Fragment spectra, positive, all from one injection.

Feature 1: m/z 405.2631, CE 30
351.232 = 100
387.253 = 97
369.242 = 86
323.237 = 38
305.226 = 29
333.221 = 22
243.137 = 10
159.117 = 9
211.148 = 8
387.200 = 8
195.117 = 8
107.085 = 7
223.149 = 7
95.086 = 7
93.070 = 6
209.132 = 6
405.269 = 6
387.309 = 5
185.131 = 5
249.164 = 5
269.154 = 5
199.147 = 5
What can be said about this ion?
Formula C24H36O5, ion [M+H]+. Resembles 3a-7,12-diketo-cholanic-acid (CC(CCC(=O)O)C1CCC2C3C(=O)CC4CC(O)CCC4(C)C3CC(=O)C12C) but not peak for peak; possibly an isomer. Compound class: Lipids and lipid-like molecules / Steroids and steroid derivatives. Observed at 13.7 min.
Peak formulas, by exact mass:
  93.070: C7H9+
  95.086: C7H11+
  107.085: C8H11+
  159.117: C12H15+
  195.117: C15H15+
  199.147: C15H19+
  209.132: C16H17+ (loss of C8H20O5)
  211.148: C16H19+ (loss of C8H18O5)
  243.137: C16H19O2+ (loss of C8H18O3)
  305.226: C23H29+ (loss of CH8O5)
  323.237: C23H31O+ (loss of CH6O4)
  333.221: C24H29O+ (loss of H8O4)
  351.232: C24H31O2+ (loss of 3 H2O)
  369.242: C24H33O3+ (loss of 2 H2O)
  387.253: C24H35O4+ (loss of H2O)
  405.269: C24H37O5+ (precursor)

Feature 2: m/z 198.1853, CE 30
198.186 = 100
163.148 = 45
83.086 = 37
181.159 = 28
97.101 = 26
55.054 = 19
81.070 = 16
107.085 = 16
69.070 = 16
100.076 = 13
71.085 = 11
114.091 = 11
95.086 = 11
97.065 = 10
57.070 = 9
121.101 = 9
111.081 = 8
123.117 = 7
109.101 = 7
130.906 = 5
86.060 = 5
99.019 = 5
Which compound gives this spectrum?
Composition C12H24NO+; not identified further. Likely class: Fatty Acyls. Observed at 13.7 min.
Peak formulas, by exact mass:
  55.054: C4H7+ (loss of C8H17NO)
  57.070: C4H9+ (loss of C8H15NO)
  69.070: C5H9+ (loss of C7H15NO)
  71.085: C5H11+ (loss of C7H13NO)
  81.070: C6H9+ (loss of C6H15NO)
  83.086: C6H11+ (loss of C6H13NO)
  86.060: C4H8NO+ (loss of C8H16)
  95.086: C7H11+ (loss of C5H13NO)
  97.065: C6H9O+ (loss of C6H15N)
  97.101: C7H13+ (loss of C5H11NO)
  100.076: C5H10NO+ (loss of C7H14)
  107.085: C8H11+ (loss of C4H13NO)
  109.101: C8H13+ (loss of C4H11NO)
  111.081: C7H11O+ (loss of C5H13N)
  114.091: C6H12NO+ (loss of C6H12)
  121.101: C9H13+ (loss of C3H11NO)
  123.117: C9H15+ (loss of C3H9NO)
  163.148: C12H19+ (loss of H2O + NH3)
  181.159: C12H21O+ (loss of NH3)
  198.186: C12H24NO+ (precursor)

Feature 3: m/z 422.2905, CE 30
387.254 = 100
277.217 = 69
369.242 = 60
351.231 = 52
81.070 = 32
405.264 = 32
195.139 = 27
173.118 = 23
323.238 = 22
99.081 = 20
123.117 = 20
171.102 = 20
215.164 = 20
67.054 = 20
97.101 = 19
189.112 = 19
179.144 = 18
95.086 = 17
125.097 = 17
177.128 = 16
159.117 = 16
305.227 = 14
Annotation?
Likely formula C24H36O5 ([M+NH4]+, ion C24H40NO5+). Likely class: Steroids and steroid derivatives. Observed at 13.7 min.
Peak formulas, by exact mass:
  67.054: C5H7+
  81.070: C6H9+
  95.086: C7H11+
  97.101: C7H13+
  99.081: C6H11O+
  123.117: C9H15+
  125.097: C8H13O+
  159.117: C12H15+
  171.102: C9H15O3+
  173.118: C9H17O3+
  177.128: C12H17O+
  179.144: C12H19O+
  189.112: C9H17O4+
  195.139: C12H19O2+
  215.164: C12H23O3+
  277.217: C18H29O2+ (loss of C6H11NO3)
  305.227: C23H29+ (loss of CH11NO5)
  323.238: C23H31O+ (loss of CH9NO4)
  369.242: C24H33O3+ (loss of 2 H2O + NH3)
  387.254: C24H35O4+ (loss of H2O + NH3)
  405.264: C24H37O5+ (loss of NH3)
Possible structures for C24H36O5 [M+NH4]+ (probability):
  3a-7,12-diketo-cholanic-acid, CC(CCC(=O)O)C1CCC2C3C(=O)CC4CC(O)CCC4(C)C3CC(=O)C12C 0.08
  3alpha,11-Dihydroxy-12-oxo-5beta-chol-9(11)-en-24-oic Acid, CC(CCC(=O)O)C1CCC2C3CCC4CC(O)CCC4(C)C3=C(O)C(=O)C12C 0.04
  not listed 0.88

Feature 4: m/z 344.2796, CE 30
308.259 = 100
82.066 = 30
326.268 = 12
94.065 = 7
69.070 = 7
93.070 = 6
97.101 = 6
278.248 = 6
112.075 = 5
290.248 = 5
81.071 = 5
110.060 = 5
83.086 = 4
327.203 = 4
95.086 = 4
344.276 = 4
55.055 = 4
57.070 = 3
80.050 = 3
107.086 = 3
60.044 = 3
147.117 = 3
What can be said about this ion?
Composition C19H38NO4+; not identified further. Observed at 13.7 min.
Peak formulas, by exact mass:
  69.070: C5H9+
  81.071: C6H9+
  82.066: C5H8N+
  83.086: C6H11+
  93.070: C7H9+
  94.065: C6H8N+
  97.101: C7H13+
  110.060: C6H8NO+
  112.075: C6H10NO+
  278.248: C18H32NO+ (loss of CH6O3)
  290.248: C19H32NO+ (loss of 3 H2O)
  308.259: C19H34NO2+ (loss of 2 H2O)
  344.276: C19H38NO4+ (precursor)

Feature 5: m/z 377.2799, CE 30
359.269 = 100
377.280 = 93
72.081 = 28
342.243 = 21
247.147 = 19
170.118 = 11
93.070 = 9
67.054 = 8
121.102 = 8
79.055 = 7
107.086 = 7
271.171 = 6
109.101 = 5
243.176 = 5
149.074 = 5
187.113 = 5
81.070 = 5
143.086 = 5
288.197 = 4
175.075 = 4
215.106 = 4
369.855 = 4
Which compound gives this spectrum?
Composition C22H37N2O3+; not identified further. Observed at 13.7 min.
Peak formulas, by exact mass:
  67.054: C5H7+
  72.081: C4H10N+
  79.055: C6H7+
  81.070: C6H9+
  93.070: C7H9+
  107.086: C8H11+
  109.101: C8H13+
  121.102: C9H13+
  143.086: C11H11+
  170.118: C9H16NO2+
  175.075: C11H11O2+
  187.113: C13H15O+ (loss of C9H22N2O2)
  243.176: C17H23O+ (loss of C5H14N2O2)
  288.197: C18H26NO2+ (loss of C4H11NO)
  342.243: C22H32NO2+ (loss of H2O + NH3)
  359.269: C22H35N2O2+ (loss of H2O)
  377.280: C22H37N2O3+ (precursor)

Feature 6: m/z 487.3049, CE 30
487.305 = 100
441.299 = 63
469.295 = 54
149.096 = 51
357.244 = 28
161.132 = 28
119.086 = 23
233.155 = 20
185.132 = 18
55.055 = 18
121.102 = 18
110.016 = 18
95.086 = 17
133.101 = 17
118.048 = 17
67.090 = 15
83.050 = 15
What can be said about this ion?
Best ion formula, uncertain: C29H43O6+. Observed at 13.7 min.
Peak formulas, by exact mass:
  55.055: C4H7+
  83.050: C5H7O+
  95.086: C7H11+
  119.086: C9H11+
  121.102: C9H13+
  133.101: C10H13+
  149.096: C10H13O+
  161.132: C12H17+
  233.155: C15H21O2+
  357.244: C23H33O3+ (loss of C6H10O3)
  441.299: C28H41O4+ (loss of CH2O2)
  469.295: C29H41O5+ (loss of H2O)
  487.305: C29H43O6+ (precursor)

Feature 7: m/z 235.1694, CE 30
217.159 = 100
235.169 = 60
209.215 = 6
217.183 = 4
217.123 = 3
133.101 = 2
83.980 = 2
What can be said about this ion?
Composition C15H23O2+; not identified further. Observed at 13.7 min.
Peak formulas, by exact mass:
  217.159: C15H21O+ (loss of H2O)
  235.169: C15H23O2+ (precursor)

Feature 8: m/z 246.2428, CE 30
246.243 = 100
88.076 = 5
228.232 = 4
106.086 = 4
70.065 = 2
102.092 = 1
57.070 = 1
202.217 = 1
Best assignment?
Composition C14H32NO2+; not identified further. Observed at 13.7 min.
Peak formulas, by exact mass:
  57.070: C4H9+ (loss of C10H23NO2)
  202.217: C12H28NO+ (loss of C2H4O)
  228.232: C14H30NO+ (loss of H2O)
  246.243: C14H32NO2+ (precursor)

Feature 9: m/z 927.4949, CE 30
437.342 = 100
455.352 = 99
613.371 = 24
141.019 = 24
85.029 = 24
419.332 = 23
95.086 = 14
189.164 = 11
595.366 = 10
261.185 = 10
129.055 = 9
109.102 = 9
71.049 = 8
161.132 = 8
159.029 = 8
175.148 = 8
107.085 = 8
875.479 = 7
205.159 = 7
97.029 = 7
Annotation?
Likely formula C47H74O18 ([M+H]+, ion C47H75O18+). Likely class: Prenol lipids. Observed at 13.8 min.
Peak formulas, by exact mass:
  71.049: C4H7O+
  85.029: C4H5O2+
  95.086: C7H11+
  97.029: C5H5O2+
  107.085: C8H11+
  109.102: C8H13+
  129.055: C6H9O3+
  141.019: C6H5O4+
  159.029: C6H7O5+
  161.132: C12H17+
  175.148: C13H19+
  189.164: C14H21+
  205.159: C14H21O+
  261.185: C17H25O2+
  419.332: C30H43O+
  437.342: C30H45O2+
  455.352: C30H47O3+

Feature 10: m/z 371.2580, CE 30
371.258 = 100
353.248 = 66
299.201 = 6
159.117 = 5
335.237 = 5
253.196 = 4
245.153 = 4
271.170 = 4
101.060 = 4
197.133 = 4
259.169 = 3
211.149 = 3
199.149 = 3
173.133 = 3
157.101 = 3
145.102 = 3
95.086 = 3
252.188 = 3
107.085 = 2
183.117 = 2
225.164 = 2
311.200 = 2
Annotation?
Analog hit: cholic acid | CC(CCC(=O)O)C1CCC2C3C(O)CC4CC(O)CCC4(C)C3CC(O)C12C | [M+H-2H2O]+ | delta -2.0157 | -H2. (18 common, 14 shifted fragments) That gives C24H35O3+. The scaffold is a hypothesis. Observed at 13.8 min.
Peak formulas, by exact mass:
  95.086: C7H11+
  101.060: C5H9O2+
  107.085: C8H11+
  145.102: C11H13+
  157.101: C12H13+
  159.117: C12H15+
  173.133: C13H17+ (loss of C11H18O3)
  183.117: C14H15+ (loss of C10H20O3)
  197.133: C15H17+ (loss of C9H18O3)
  199.149: C15H19+ (loss of C9H16O3)
  211.149: C16H19+ (loss of C8H16O3)
  225.164: C17H21+ (loss of C7H14O3)
  253.196: C19H25+ (loss of C5H10O3)
  259.169: C17H23O2+ (loss of C7H12O)
  271.170: C18H23O2+ (loss of C6H12O)
  335.237: C24H31O+ (loss of 2 H2O)
  353.248: C24H33O2+ (loss of H2O)
  371.258: C24H35O3+ (precursor)

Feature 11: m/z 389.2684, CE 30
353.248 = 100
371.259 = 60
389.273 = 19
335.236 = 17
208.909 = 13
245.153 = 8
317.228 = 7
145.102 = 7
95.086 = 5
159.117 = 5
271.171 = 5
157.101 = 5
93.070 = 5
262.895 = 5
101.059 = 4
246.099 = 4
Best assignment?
Composition C24H37O4+; not identified further. Likely class: Steroids and steroid derivatives. Observed at 13.8 min.
Peak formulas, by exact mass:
  93.070: C7H9+
  95.086: C7H11+
  101.059: C5H9O2+
  145.102: C11H13+
  157.101: C12H13+
  159.117: C12H15+
  245.153: C16H21O2+ (loss of C8H16O2)
  353.248: C24H33O2+ (loss of 2 H2O)
  371.259: C24H35O3+ (loss of H2O)
  389.273: C24H37O4+ (precursor)

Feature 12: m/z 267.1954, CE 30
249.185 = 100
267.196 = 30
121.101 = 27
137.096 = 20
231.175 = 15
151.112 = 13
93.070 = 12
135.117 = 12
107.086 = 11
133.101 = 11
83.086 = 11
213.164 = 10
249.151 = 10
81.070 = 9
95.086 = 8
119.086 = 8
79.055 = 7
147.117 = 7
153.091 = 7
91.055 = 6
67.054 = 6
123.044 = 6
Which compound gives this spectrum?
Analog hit: FA 18:2;O3 | [M+H-2H2O]+ | delta -26.0157 | -C2H2. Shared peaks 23, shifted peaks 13. That gives C16H27O3+. Treat the relationship as a lead only. Observed at 13.8 min.
Peak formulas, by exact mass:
  67.054: C5H7+
  79.055: C6H7+ (loss of C10H20O3)
  81.070: C6H9+ (loss of C10H18O3)
  83.086: C6H11+ (loss of C10H16O3)
  91.055: C7H7+ (loss of C9H20O3)
  93.070: C7H9+ (loss of C9H18O3)
  95.086: C7H11+ (loss of C9H16O3)
  107.086: C8H11+ (loss of C8H16O3)
  119.086: C9H11+ (loss of C7H16O3)
  121.101: C9H13+ (loss of C7H14O3)
  133.101: C10H13+ (loss of C6H14O3)
  135.117: C10H15+ (loss of C6H12O3)
  137.096: C9H13O+ (loss of C7H14O2)
  147.117: C11H15+ (loss of C5H12O3)
  151.112: C10H15O+ (loss of C6H12O2)
  213.164: C16H21+ (loss of 3 H2O)
  231.175: C16H23O+ (loss of 2 H2O)
  249.185: C16H25O2+ (loss of H2O)
  267.196: C16H27O3+ (precursor)

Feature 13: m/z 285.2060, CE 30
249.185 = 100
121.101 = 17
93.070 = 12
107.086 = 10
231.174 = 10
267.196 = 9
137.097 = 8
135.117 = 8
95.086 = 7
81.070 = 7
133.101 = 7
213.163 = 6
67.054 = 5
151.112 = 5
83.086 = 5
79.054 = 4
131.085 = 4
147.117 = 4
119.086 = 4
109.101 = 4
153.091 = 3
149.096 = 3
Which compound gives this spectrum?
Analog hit: FA 18:2;O3 | [M+H-H2O]+ | delta -26.0157 | -C2H2. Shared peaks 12, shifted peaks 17. Ion formula C16H29O4+. Treat the relationship as a lead only. Observed at 13.8 min.
Peak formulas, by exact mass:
  67.054: C5H7+
  79.054: C6H7+
  81.070: C6H9+
  83.086: C6H11+
  93.070: C7H9+ (loss of C9H20O4)
  95.086: C7H11+ (loss of C9H18O4)
  107.086: C8H11+ (loss of C8H18O4)
  109.101: C8H13+ (loss of C8H16O4)
  119.086: C9H11+ (loss of C7H18O4)
  121.101: C9H13+ (loss of C7H16O4)
  131.085: C10H11+ (loss of C6H18O4)
  133.101: C10H13+ (loss of C6H16O4)
  135.117: C10H15+ (loss of C6H14O4)
  137.097: C9H13O+ (loss of C7H16O3)
  147.117: C11H15+ (loss of C5H14O4)
  149.096: C10H13O+ (loss of C6H16O3)
  151.112: C10H15O+ (loss of C6H14O3)
  213.163: C16H21+ (loss of H8O4)
  231.174: C16H23O+ (loss of 3 H2O)
  249.185: C16H25O2+ (loss of 2 H2O)
  267.196: C16H27O3+ (loss of H2O)

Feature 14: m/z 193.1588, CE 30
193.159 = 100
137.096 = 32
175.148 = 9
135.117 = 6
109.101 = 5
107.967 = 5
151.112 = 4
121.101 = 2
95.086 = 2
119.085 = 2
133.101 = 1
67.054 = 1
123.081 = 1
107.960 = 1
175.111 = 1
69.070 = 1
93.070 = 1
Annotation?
Level 3: related to the [M+H]+ ion of Cashmeran, CC1C(C)(C)C2=C(C(=O)CCC2)C1(C)C, with -CH2 (-14.0157 Da). 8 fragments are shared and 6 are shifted. That gives C13H20O ([M+H]+). Likely change: one CH2 fewer (demethylated form or lower homolog). The scaffold is a hypothesis. Observed at 13.8 min.
Peak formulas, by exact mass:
  67.054: C5H7+ (loss of C8H14O)
  93.070: C7H9+ (loss of C6H12O)
  95.086: C7H11+ (loss of C6H10O)
  109.101: C8H13+ (loss of C5H8O)
  119.085: C9H11+ (loss of C4H10O)
  121.101: C9H13+ (loss of C4H8O)
  123.081: C8H11O+ (loss of C5H10)
  133.101: C10H13+ (loss of C3H8O)
  135.117: C10H15+ (loss of C3H6O)
  137.096: C9H13O+ (loss of C4H8)
  151.112: C10H15O+ (loss of C3H6)
  175.148: C13H19+ (loss of H2O)
  193.159: C13H21O+ (precursor)

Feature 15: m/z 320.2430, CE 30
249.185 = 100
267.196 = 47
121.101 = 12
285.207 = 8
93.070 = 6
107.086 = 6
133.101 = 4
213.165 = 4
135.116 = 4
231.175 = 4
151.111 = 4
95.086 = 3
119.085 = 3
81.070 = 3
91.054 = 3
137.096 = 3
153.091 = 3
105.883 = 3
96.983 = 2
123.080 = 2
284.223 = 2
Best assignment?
Likely formula C16H30O5 ([M+NH4]+, ion C16H34NO5+). Observed at 13.8 min.
Peak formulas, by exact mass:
  93.070: C7H9+
  107.086: C8H11+
  121.101: C9H13+ (loss of C7H21NO5)
  133.101: C10H13+ (loss of C6H21NO5)
  135.116: C10H15+ (loss of C6H19NO5)
  249.185: C16H25O2+ (loss of H9NO3)
  267.196: C16H27O3+ (loss of 2 H2O + NH3)
  285.207: C16H29O4+ (loss of H2O + NH3)

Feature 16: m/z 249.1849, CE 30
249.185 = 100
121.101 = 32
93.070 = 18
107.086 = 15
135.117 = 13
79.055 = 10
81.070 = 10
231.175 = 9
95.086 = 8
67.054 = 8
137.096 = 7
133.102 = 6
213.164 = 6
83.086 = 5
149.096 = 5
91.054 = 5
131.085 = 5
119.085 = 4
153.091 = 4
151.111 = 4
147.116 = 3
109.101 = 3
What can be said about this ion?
Composition C16H25O2+; not identified further. Observed at 13.8 min.
Peak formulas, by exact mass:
  67.054: C5H7+ (loss of C11H18O2)
  79.055: C6H7+ (loss of C10H18O2)
  81.070: C6H9+ (loss of C10H16O2)
  83.086: C6H11+ (loss of C10H14O2)
  91.054: C7H7+ (loss of C9H18O2)
  93.070: C7H9+ (loss of C9H16O2)
  95.086: C7H11+ (loss of C9H14O2)
  107.086: C8H11+ (loss of C8H14O2)
  109.101: C8H13+ (loss of C8H12O2)
  119.085: C9H11+ (loss of C7H14O2)
  121.101: C9H13+ (loss of C7H12O2)
  131.085: C10H11+ (loss of C6H14O2)
  133.102: C10H13+ (loss of C6H12O2)
  135.117: C10H15+ (loss of C6H10O2)
  137.096: C9H13O+ (loss of C7H12O)
  147.116: C11H15+ (loss of C5H10O2)
  149.096: C10H13O+ (loss of C6H12O)
  151.111: C10H15O+ (loss of C6H10O)
  153.091: C9H13O2+ (loss of C7H12)
  213.164: C16H21+ (loss of 2 H2O)
  231.175: C16H23O+ (loss of H2O)
  249.185: C16H25O2+ (precursor)

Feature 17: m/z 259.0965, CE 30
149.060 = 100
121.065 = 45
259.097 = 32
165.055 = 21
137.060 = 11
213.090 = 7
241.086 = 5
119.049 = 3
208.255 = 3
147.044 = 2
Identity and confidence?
Composition C15H15O4+; not identified further. Likely class: Stilbenes. Observed at 13.8 min.
Peak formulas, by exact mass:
  121.065: C8H9O+ (loss of C7H6O3)
  137.060: C8H9O2+ (loss of C7H6O2)
  149.060: C9H9O2+ (loss of C6H6O2)
  165.055: C9H9O3+ (loss of C6H6O)
  241.086: C15H13O3+ (loss of H2O)
  259.097: C15H15O4+ (precursor)

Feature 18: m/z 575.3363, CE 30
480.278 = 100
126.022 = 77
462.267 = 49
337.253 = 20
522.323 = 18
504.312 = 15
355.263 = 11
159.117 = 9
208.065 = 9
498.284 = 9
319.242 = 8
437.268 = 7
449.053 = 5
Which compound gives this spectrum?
Likely formula C28H47NO8S ([M+NH4]+, ion C28H51N2O8S+). Likely class: Steroids and steroid derivatives. Observed at 13.8 min.
Peak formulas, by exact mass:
  126.022: C2H8NO3S+
  159.117: C12H15+
  208.065: C7H14NO4S+
  319.242: C16H35N2O2S+
  337.253: C16H37N2O3S+
  437.268: C20H41N2O6S+ (loss of C8H10O2)
  462.267: C26H40NO4S+ (loss of C2H11NO4)
  480.278: C26H42NO5S+ (loss of C2H9NO3)

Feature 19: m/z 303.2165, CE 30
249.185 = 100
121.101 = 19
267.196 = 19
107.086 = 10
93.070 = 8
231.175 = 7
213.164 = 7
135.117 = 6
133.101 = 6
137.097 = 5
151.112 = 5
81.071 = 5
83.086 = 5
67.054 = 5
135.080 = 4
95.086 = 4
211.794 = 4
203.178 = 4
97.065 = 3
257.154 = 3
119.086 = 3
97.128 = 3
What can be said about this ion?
Likely formula C16H30O5 ([M+H]+, ion C16H31O5+). Likely class: Fatty Acyls. Observed at 13.9 min.
Peak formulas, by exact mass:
  67.054: C5H7+
  81.071: C6H9+
  83.086: C6H11+
  93.070: C7H9+
  107.086: C8H11+ (loss of C8H20O5)
  121.101: C9H13+ (loss of C7H18O5)
  133.101: C10H13+ (loss of C6H18O5)
  135.117: C10H15+ (loss of C6H16O5)
  137.097: C9H13O+ (loss of C7H18O4)
  151.112: C10H15O+ (loss of C6H16O4)
  213.164: C16H21+ (loss of H10O5)
  231.175: C16H23O+ (loss of H8O4)
  249.185: C16H25O2+ (loss of 3 H2O)
  267.196: C16H27O3+ (loss of 2 H2O)

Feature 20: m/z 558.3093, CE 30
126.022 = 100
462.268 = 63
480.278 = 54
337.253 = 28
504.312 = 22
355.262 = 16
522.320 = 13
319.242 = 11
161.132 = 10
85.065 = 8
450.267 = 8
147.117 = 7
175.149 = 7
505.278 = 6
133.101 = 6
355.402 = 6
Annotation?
Likely formula C28H47NO8S ([M+H]+, ion C28H48NO8S+). Likely class: Steroids and steroid derivatives. Observed at 13.9 min.
Peak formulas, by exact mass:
  85.065: C5H9O+
  126.022: C2H8NO3S+
  133.101: C10H13+
  147.117: C11H15+
  161.132: C12H17+
  175.149: C13H19+
  450.267: C25H40NO4S+ (loss of C3H8O4)
  462.268: C26H40NO4S+ (loss of C2H8O4)
  480.278: C26H42NO5S+ (loss of C2H6O3)

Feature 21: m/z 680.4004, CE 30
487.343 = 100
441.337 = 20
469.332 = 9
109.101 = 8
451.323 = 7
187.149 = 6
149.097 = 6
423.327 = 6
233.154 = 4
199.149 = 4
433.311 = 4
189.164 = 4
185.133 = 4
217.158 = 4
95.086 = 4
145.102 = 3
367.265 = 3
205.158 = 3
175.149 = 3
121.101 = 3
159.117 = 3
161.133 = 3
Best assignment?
Likely formula C36H54O11 ([M+NH4]+, ion C36H58NO11+). Observed at 13.9 min.
Peak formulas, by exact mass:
  109.101: C8H13+
  149.097: C10H13O+
  187.149: C14H19+
  189.164: C14H21+
  199.149: C15H19+
  233.154: C15H21O2+
  423.327: C29H43O2+
  441.337: C29H45O3+
  451.323: C30H43O3+
  469.332: C30H45O4+
  487.343: C30H47O5+ (loss of C6H11NO6)

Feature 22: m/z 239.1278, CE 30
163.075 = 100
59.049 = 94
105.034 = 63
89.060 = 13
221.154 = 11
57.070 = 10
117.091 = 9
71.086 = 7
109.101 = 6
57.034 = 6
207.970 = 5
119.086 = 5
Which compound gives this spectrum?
Likely formula C13H18O4 ([M+H]+, ion C13H19O4+). Observed at 13.9 min.
Peak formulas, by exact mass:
  57.034: C3H5O+ (loss of C10H14O3)
  57.070: C4H9+ (loss of C9H10O4)
  59.049: C3H7O+ (loss of C10H12O3)
  71.086: C5H11+ (loss of C8H8O4)
  89.060: C4H9O2+ (loss of C9H10O2)
  105.034: C7H5O+ (loss of C6H14O3)
  109.101: C8H13+ (loss of C5H6O4)
  117.091: C6H13O2+ (loss of C7H6O2)
  119.086: C9H11+ (loss of C4H8O4)
  163.075: C10H11O2+ (loss of C3H8O2)
Possible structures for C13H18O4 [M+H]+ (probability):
  2-[2-(2-methoxyethoxy)ethoxy]-1-phenylethanone, COCCOCCOCC(=O)c1ccccc1 0.14
  1-(2-hydroxypropoxy)propan-2-yl benzoate, CC(O)COCC(C)OC(=O)c1ccccc1 0.09
  not listed 0.77

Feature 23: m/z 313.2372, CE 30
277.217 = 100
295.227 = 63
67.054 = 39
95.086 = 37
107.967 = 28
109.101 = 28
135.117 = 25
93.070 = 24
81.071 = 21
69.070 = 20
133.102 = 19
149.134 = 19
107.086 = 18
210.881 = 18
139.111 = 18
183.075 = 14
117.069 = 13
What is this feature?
Composition C18H33O4+; not identified further. Likely class: Fatty Acyls. Observed at 13.9 min.
Peak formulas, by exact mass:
  67.054: C5H7+
  69.070: C5H9+
  81.071: C6H9+
  93.070: C7H9+
  95.086: C7H11+
  107.086: C8H11+
  109.101: C8H13+
  135.117: C10H15+ (loss of C8H18O4)
  139.111: C9H15O+ (loss of C9H18O3)
  277.217: C18H29O2+ (loss of 2 H2O)
  295.227: C18H31O3+ (loss of H2O)

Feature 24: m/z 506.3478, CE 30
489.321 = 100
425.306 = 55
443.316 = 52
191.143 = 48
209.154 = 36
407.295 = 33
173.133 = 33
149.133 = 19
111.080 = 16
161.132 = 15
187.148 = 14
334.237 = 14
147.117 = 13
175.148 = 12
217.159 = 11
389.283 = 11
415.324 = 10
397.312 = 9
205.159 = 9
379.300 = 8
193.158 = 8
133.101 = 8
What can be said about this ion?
Likely formula C29H44O6 ([M+NH4]+, ion C29H48NO6+). Observed at 13.9 min.
Peak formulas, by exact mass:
  111.080: C7H11O+
  133.101: C10H13+
  147.117: C11H15+
  149.133: C11H17+
  161.132: C12H17+
  173.133: C13H17+
  175.148: C13H19+
  187.148: C14H19+
  191.143: C13H19O+
  193.158: C13H21O+
  205.159: C14H21O+
  209.154: C13H21O2+
  217.159: C15H21O+
  334.237: C20H32NO3+ (loss of C9H16O3)
  379.300: C27H39O+ (loss of C2H9NO5)
  389.283: C28H37O+ (loss of CH11NO5)
  397.312: C27H41O2+ (loss of C2H7NO4)
  407.295: C28H39O2+ (loss of CH9NO4)
  425.306: C28H41O3+ (loss of CH7NO3)
  443.316: C28H43O4+ (loss of CH5NO2)
  489.321: C29H45O6+ (loss of NH3)

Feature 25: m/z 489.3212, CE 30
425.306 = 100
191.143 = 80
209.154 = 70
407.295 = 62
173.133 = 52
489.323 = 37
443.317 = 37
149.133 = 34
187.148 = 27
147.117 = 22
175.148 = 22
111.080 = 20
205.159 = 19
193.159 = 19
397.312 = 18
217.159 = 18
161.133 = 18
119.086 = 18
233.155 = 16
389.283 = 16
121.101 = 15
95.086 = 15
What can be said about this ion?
Composition C29H45O6+; not identified further. Observed at 13.9 min.
Peak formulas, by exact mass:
  95.086: C7H11+
  111.080: C7H11O+
  119.086: C9H11+
  121.101: C9H13+
  147.117: C11H15+
  149.133: C11H17+
  161.133: C12H17+
  173.133: C13H17+
  175.148: C13H19+
  187.148: C14H19+
  191.143: C13H19O+
  193.159: C13H21O+
  205.159: C14H21O+
  209.154: C13H21O2+
  217.159: C15H21O+
  233.155: C15H21O2+
  407.295: C28H39O2+ (loss of CH6O4)
  425.306: C28H41O3+ (loss of CH2O2 + H2O)
  443.317: C28H43O4+ (loss of CH2O2)
  489.323: C29H45O6+ (precursor)

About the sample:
MS platform: Thermo Q Exactive Orbitrap
Run type: pooled QC
Sample: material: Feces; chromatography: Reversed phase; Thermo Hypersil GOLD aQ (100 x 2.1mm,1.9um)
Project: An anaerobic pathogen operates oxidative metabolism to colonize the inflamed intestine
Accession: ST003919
